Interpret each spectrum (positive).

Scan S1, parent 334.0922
85.0278 / 8 C4H5O2+
113.0228 / 3
130.0647 / 100 C9H8N+
131.0333 / 4
131.0679 / 6
141.0177 / 7 C6H5O4+
170.0597 / 7 C11H8NO+
172.0754 / 3
176.0703 / 8 C10H10NO2+
200.0703 / 2
213.0780 / 2
216.0323 / 4
232.9278 / 2
236.9843 / 3
241.0732 / 3
252.0654 / 2
254.9951 / 2
265.0051 / 3
270.0760 / 4
288.0863 / 3
291.1015 / 3
293.0822 / 3
306.0973 / 2
309.1122 / 10
311.0917 / 7
ID: Composition C16H16NO7+; not identified further. Collision energy 25.
Structure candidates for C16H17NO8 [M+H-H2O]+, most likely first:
  Indolylacetylglucuronide, O=C(Cc1c[nH]c2ccccc12)OC1OC(C(=O)O)C(O)C(O)C1O (7%)
  O=C(O)Cc1cn(C2OC(C(=O)O)C(O)C(O)C2O)c2ccccc12 (in silico) (4%)
  something else (89%)

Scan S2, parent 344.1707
81.0701 / 4
84.0446 / 3
85.0285 / 2
88.0395 / 100 C3H6NO2+
89.0599 / 20 C4H9O2+
95.0858 / 9 C7H11+
97.0287 / 3
98.0603 / 5 C5H8NO+
99.0443 / 6 C5H7O2+
111.0442 / 3
116.0709 / 3
122.0602 / 3
123.0806 / 9 C8H11O+
125.0234 / 5 C6H5O3+
128.0709 / 2
133.0861 / 3
137.0598 / 2
137.0960 / 3
139.0393 / 5 C7H7O3+
144.0657 / 76 C6H10NO3+
150.0553 / 2
157.0496 / 15 C7H9O4+
166.0501 / 3
168.0657 / 5 C8H10NO3+
181.0135 / 2
188.1438 / 2
196.0606 / 2
198.0764 / 3
203.1069 / 3
216.1385 / 26 C14H18NO+
221.1171 / 6 C13H17O3+
239.1280 / 2
244.1333 / 8 C15H18NO2+
262.1439 / 21 C15H20NO3+
280.1543 / 5 C15H22NO4+
298.1652 / 11 C15H24NO5+
ID: Composition C16H26NO7+; not identified further. Collision energy 40.

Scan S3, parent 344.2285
60.0808 / 2
81.0700 / 2
85.0286 / 25 C4H5O2+
87.0441 / 4 C4H7O2+
88.0394 / 6
89.0600 / 100 C4H9O2+ from *CCOCCO
93.0699 / 2
95.0856 / 5 C7H11+
105.0699 / 3
119.0856 / 3
123.0805 / 4 C8H11O+
133.0861 / 20 C6H13O3+ from *CCOCCOCCO
137.0962 / 3
144.0655 / 6
161.0650 / 3
165.0910 / 5 C10H13O2+
168.1022 / 2
181.0861 / 3
216.1385 / 2
227.1041 / 2
ID: C14H30O8, seen as [M+NH4]+; assigned to heptaethylene glycol, OCCOCCOCCOCCOCCOCCOCCO. Collision energy 40.
Structure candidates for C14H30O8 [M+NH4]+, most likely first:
  heptaethylene glycol, OCCOCCOCCOCCOCCOCCOCCO (93%)
  something else (7%)

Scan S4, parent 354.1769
55.0544 / 4 C4H7+
69.0701 / 4 C5H9+
71.0861 / 2
75.0263 / 3
85.0286 / 3
91.0575 / 6
97.1015 / 47 C7H13+
125.0962 / 8 C8H13O+
132.0807 / 3
137.0598 / 3
143.1070 / 100 C8H15O2+
150.0917 / 5 C9H12NO+
152.9879 / 2
178.0867 / 16 C10H12NO2+
178.2256 / 8
215.0600 / 3
222.2834 / 2
239.1172 / 2
252.1640 / 2
257.0703 / 4
257.9114 / 3
275.0802 / 6
277.0696 / 3
282.9382 / 3
290.8899 / 6
308.9012 / 15
331.0483 / 4
332.3226 / 3
336.0688 / 3
ID: Ion C14H28NO9+, likely [M+NH4]+ of C14H24O9; structure open. Collision energy 25.

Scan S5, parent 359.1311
82.9974 / 2
176.8802 / 2
183.0806 / 35 C13H11O+
183.0993 / 85 C8H16NaO3+
199.0210 / 7 C6H8NaO6+
206.9270 / 2
208.8387 / 2
217.9712 / 2
219.2753 / 2
221.8949 / 2
225.7707 / 2
279.0631 / 10
306.8854 / 2
336.0743 / 2
353.9596 / 3
359.1319 / 100 C14H24NaO9+ precursor
ID: Ion C14H24NaO9+, likely [M+Na]+ of C14H24O9; structure open. Collision energy 15.

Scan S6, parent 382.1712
55.0812 / 4
55.9217 / 2
91.8991 / 4
92.1189 / 3
97.1011 / 15 C7H13+
121.0651 / 20 C8H9O+
125.0961 / 12 C8H13O+
138.0915 / 17
143.1068 / 86 C8H15O2+
146.0599 / 6
155.9955 / 4
171.1018 / 100 C9H15O3+
181.8610 / 3
184.0968 / 14 C9H14NO3+
185.1002 / 11
189.1123 / 60 C9H17O4+
201.1842 / 3
206.0814 / 11 C11H12NO3+
210.9707 / 4
251.7306 / 2
302.1385 / 5
337.8697 / 4
340.9586 / 8
358.9484 / 5
358.9717 / 4
ID: Ion C15H28NO10+, likely [M+NH4]+ of C15H24O10; structure open. Collision energy 25.

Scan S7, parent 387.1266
57.0700 / 2
84.0808 / 2
199.0215 / 3
211.0942 / 100 C9H16NaO4+
211.1305 / 6 C10H20NaO3+
239.1782 / 2
285.1850 / 2
302.9777 / 2
ID: Ion C15H24NaO10+, likely [M+Na]+ of C15H24O10; structure open. Another ion of the same compound would help confirm this. Collision energy 30.

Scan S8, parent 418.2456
70.0652 / 7 C4H8N+
72.0808 / 4 C4H10N+
84.0809 / 4
95.0855 / 3
98.0600 / 5 C5H8NO+
98.0965 / 11 C6H12N+
125.1072 / 3
138.0664 / 100 C6H8N3O+
139.0757 / 20 C8H11O2+
143.0855 / 5 C11H11+
164.0820 / 7 C8H10N3O+
166.0976 / 23 C8H12N3O+
168.1018 / 3
181.1082 / 10 C8H13N4O+
192.1385 / 5 C12H18NO+
196.0973 / 3
220.1335 / 5 C13H18NO2+
235.1551 / 8 C12H19N4O+
238.1440 / 30 C13H20NO3+
243.0903 / 6
261.1010 / 6
262.1664 / 7 C13H20N5O+
281.1861 / 21 C15H25N2O3+
418.2453 / 97 C21H32N5O4+ precursor
ID: Ion C21H32N5O4+, likely [M+H]+ of C21H31N5O4; structure open. Collision energy 40.
Structure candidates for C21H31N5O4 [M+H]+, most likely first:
  O=C1CC2(CCCC2)C(O)C(=O)N1CCCCN1CCN(c2ncc(O)cn2)CC1 (39%)
  O=C1CC2(CCCC2)C(C(=O)NCCCCN2CCN(c3ncc(O)cn3)CC2)O1 (in silico) (7%)
  something else (54%)

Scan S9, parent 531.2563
81.9893 / 2
100.8975 / 3
107.8536 / 2
171.8357 / 1
198.0103 / 3
253.0929 / 29 C10H13N4O4+
258.2254 / 3
260.2340 / 2
304.0452 / 3 C14H10NO7+
344.9937 / 3
392.1779 / 4
400.1612 / 40 C19H22N5O5+
403.3368 / 1
406.8792 / 2
411.2423 / 3
416.2281 / 3
490.0330 / 3
495.2640 / 5
513.1957 / 5
513.2444 / 6
531.2552 / 100 C25H35N6O7+ precursor
ID: Ion C25H35N6O7+, likely [M+H]+ of C25H34N6O7; structure open. Collision energy 15.
Structure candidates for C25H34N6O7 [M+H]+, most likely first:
  CC(C)CC(NC(=O)C(Cc1ccccc1)NC(=O)C(Cc1cnc[nH]1)NC(=O)C(N)CC(=O)O)C(=O)O (in silico) (10%)
  CCC(C)C(NC(=O)C(Cc1ccccc1)NC(=O)C(Cc1cnc[nH]1)NC(=O)C(N)CC(=O)O)C(=O)O (in silico) (6%)
  something else (84%)

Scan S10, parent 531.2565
225.0986 / 7 C9H13N4O3+
236.0668 / 7 C10H10N3O4+
253.0933 / 100 C10H13N4O4+
268.9299 / 3
331.6902 / 3
344.9944 / 4
345.2417 / 3
355.1143 / 4
360.0000 / 3
369.2303 / 3
372.6551 / 3
382.1509 / 11 C19H20N5O4+
382.8583 / 2
400.1617 / 82 C19H22N5O5+
416.2313 / 6
418.1705 / 3
490.0328 / 4
513.2465 / 9 C25H33N6O6+
531.2562 / 51 C25H35N6O7+ precursor
ID: Ion C25H35N6O7+, likely [M+H]+ of C25H34N6O7; structure open. Collision energy 20.
Structure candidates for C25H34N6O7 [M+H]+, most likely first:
  CC(C)CC(NC(=O)C(Cc1ccccc1)NC(=O)C(Cc1cnc[nH]1)NC(=O)C(N)CC(=O)O)C(=O)O (in silico) (10%)
  CCC(C)C(NC(=O)C(Cc1ccccc1)NC(=O)C(Cc1cnc[nH]1)NC(=O)C(N)CC(=O)O)C(=O)O (in silico) (6%)
  something else (84%)

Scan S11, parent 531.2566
110.0712 / 5 C5H8N3+
120.0803 / 3
156.0441 / 3
161.7986 / 3
166.0613 / 6 C7H8N3O2+
178.2263 / 8
225.0979 / 16
235.0828 / 13 C10H11N4O3+
236.0671 / 13 C10H10N3O4+
253.0931 / 100 C10H13N4O4+
346.1157 / 3
350.9872 / 3
382.1504 / 6
394.0662 / 3
399.1394 / 3
400.1615 / 24 C19H22N5O5+
416.2318 / 3
514.4102 / 3
ID: Ion C25H35N6O7+, likely [M+H]+ of C25H34N6O7; structure open. Class: Polypeptides. Collision energy 30.
Structure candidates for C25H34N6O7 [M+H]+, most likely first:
  CC(C)CC(NC(=O)C(Cc1ccccc1)NC(=O)C(Cc1cnc[nH]1)NC(=O)C(N)CC(=O)O)C(=O)O (in silico) (10%)
  CCC(C)C(NC(=O)C(Cc1ccccc1)NC(=O)C(Cc1cnc[nH]1)NC(=O)C(N)CC(=O)O)C(=O)O (in silico) (6%)
  something else (84%)

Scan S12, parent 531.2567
54.0843 / 2
74.9987 / 3
81.0447 / 3
83.0603 / 6 C4H7N2+
84.0809 / 4
93.0447 / 4 C5H5N2+
93.0700 / 3
95.0604 / 4
107.8958 / 3
108.0554 / 4
108.9403 / 3
110.0715 / 100 C5H8N3+
120.0810 / 14 C8H10N+
135.9496 / 2
136.0871 / 22 C7H10N3+
142.0174 / 3
159.1675 / 3
162.0664 / 5 C8H8N3O+
165.0775 / 11 C7H9N4O+
166.0607 / 5 C7H8N3O2+
180.0769 / 6 C8H10N3O2+
189.0768 / 3
190.0610 / 9 C9H8N3O2+
193.0720 / 3
207.0875 / 8
208.0719 / 4 C9H10N3O3+
225.0979 / 7
235.0819 / 3
236.0663 / 10 C10H10N3O4+
253.0932 / 7 C10H13N4O4+
298.9071 / 3
305.2234 / 3
382.1850 / 3
402.8219 / 3
434.7682 / 3
443.9387 / 3
ID: Composition C25H35N6O7+; not identified further. Collision energy 60.

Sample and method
Species named by the depositors: Homo sapiens
Dataset: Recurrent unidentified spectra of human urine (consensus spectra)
